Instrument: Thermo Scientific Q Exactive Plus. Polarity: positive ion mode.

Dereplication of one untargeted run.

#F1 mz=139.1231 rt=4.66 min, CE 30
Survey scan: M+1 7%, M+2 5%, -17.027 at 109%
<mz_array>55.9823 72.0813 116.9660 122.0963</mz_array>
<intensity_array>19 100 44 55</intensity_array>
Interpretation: The ion is C8H15N2+. May be an in-source fragment.
Peak formulas, by exact mass: 122.0963 C8H12N+ (loss of NH3); 72.0813 C4H10N+ (loss of C4H5N)

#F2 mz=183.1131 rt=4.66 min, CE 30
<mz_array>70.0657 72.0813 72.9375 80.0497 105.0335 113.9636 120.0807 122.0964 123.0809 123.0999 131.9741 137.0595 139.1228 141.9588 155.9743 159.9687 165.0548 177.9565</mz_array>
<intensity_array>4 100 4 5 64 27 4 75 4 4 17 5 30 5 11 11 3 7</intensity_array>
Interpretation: The ion is C9H15N2O2+. This ion alone may not settle the call.
Peak formulas, by exact mass: 139.1228 C8H15N2+ (loss of CO2); 137.0595 C8H9O2+ (loss of CH6N2); 123.0809 C8H11O+ (loss of CH4N2O); 122.0964 C8H12N+ (loss of CH3NO2); 105.0335 C7H5O+ (loss of C2H10N2O); 80.0497 C5H6N+ (loss of C4H9NO2); 72.0813 C4H10N+ (loss of C5H5NO2)

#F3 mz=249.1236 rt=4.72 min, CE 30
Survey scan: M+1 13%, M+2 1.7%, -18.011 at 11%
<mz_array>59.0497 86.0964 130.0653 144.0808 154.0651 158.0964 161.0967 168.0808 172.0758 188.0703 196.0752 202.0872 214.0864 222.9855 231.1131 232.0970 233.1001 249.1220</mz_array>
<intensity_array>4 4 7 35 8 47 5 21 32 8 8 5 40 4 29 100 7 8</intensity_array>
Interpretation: Ion C13H17N2O3+, likely [M+H]+ of C13H16N2O3; structure open.
Possible structures for C13H16N2O3 [M+H]+ (probability): 2-amino-3-[2-(2-hydroxyethyl)-1H-indol-3-yl]propanoic acid, NC(Cc1c(CCO)[nH]c2ccccc12)C(=O)O: 0.19; NC(CC12OCCC1Nc1ccccc12)C(=O)O: 0.03; NC(CC12CCOC1Nc1ccccc12)C(=O)O: 0.03; not listed: 0.75
Peak formulas, by exact mass: 249.1220 C13H17N2O3+ precursor; 232.0970 C13H14NO3+ (loss of NH3); 231.1131 C13H15N2O2+ (loss of H2O); 214.0864 C13H12NO2+ (loss of H2O + NH3); 202.0872 C12H12NO2+ (loss of CH5NO); 196.0752 C13H10NO+ (loss of 2 H2O + NH3); 188.0703 C11H10NO2+ (loss of C2H7NO); 172.0758 C11H10NO+ (loss of C2H7NO2); 168.0808 C12H10N+ (loss of CH7NO3); 161.0967 C11H13O+ (loss of C2H4N2O2); 158.0964 C11H12N+ (loss of C2H5NO3); 154.0651 C11H8N+ (loss of C2H9NO3); 144.0808 C10H10N+ (loss of C3H7NO3); 130.0653 C9H8N+ (loss of C4H9NO3); 86.0964 C5H12N+ (loss of C8H5NO3)

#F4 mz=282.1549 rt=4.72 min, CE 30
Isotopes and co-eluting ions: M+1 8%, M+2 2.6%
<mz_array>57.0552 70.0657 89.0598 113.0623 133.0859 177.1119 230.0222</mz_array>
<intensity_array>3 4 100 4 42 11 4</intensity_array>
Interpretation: The ion is C11H24NO7+.
Peak formulas, by exact mass: 177.1119 C8H17O4+ (loss of C3H7NO3); 89.0598 C4H9O2+ (loss of C7H15NO5); 70.0657 C4H8N+

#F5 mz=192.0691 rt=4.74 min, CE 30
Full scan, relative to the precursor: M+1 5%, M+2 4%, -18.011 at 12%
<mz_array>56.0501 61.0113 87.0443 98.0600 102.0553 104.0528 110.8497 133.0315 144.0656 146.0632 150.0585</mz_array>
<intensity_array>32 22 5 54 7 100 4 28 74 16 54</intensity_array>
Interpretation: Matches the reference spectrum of N-acetyl-dl-methionine. Formula C7H13NO3S, ion [M+H]+, structure C(CSC)C(NC(C)=O)C(=O)O. The spectrum does not separate it from CCCC(=O)NC(CS)C(=O)O.
Peak formulas, by exact mass: 150.0585 C5H12NO2S+ (loss of C2H2O); 146.0632 C6H12NOS+ (loss of CH2O2); 144.0656 C6H10NO3+ (loss of CH4S); 133.0315 C5H9O2S+ (loss of C2H5NO); 104.0528 C4H10NS+ (loss of C3H4O3); 102.0553 C4H8NO2+ (loss of C3H6OS); 98.0600 C5H8NO+ (loss of C2H6O2S); 61.0113 C2H5S+ (loss of C5H9NO3); 56.0501 C3H6N+ (loss of C4H8O3S)

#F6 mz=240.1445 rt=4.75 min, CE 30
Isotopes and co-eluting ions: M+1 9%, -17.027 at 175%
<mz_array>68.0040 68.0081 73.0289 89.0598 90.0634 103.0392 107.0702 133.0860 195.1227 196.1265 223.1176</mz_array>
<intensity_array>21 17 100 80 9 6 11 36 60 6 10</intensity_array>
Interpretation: The ion is C9H22NO6+.
Peak formulas, by exact mass: 223.1176 C9H19O6+ (loss of NH3); 195.1227 C8H19O5+ (loss of CH3NO); 107.0702 C4H11O3+ (loss of C5H11NO3); 103.0392 C4H7O3+ (loss of C5H15NO3); 89.0598 C4H9O2+ (loss of C5H13NO4); 73.0289 C3H5O2+ (loss of C6H17NO4)

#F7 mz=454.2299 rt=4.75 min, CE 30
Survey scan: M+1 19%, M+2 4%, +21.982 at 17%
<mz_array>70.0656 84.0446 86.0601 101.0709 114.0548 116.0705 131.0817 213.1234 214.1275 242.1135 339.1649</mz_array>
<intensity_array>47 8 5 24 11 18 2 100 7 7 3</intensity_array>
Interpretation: The ion is C20H32N5O7+.
Peak formulas, by exact mass: 242.1135 C10H16N3O4+; 213.1234 C10H17N2O3+; 116.0705 C5H10NO2+; 114.0548 C5H8NO2+; 101.0709 C4H9N2O+; 86.0601 C4H8NO+; 84.0446 C4H6NO+; 70.0656 C4H8N+

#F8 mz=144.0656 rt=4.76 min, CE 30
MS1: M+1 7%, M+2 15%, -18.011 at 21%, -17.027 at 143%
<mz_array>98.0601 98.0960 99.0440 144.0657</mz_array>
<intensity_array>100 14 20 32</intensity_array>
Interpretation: The ion is C6H10NO3+. May be an in-source fragment.
Peak formulas, by exact mass: 144.0657 C6H10NO3+ precursor; 99.0440 C5H7O2+ (loss of CH3NO); 98.0601 C5H8NO+ (loss of CH2O2)
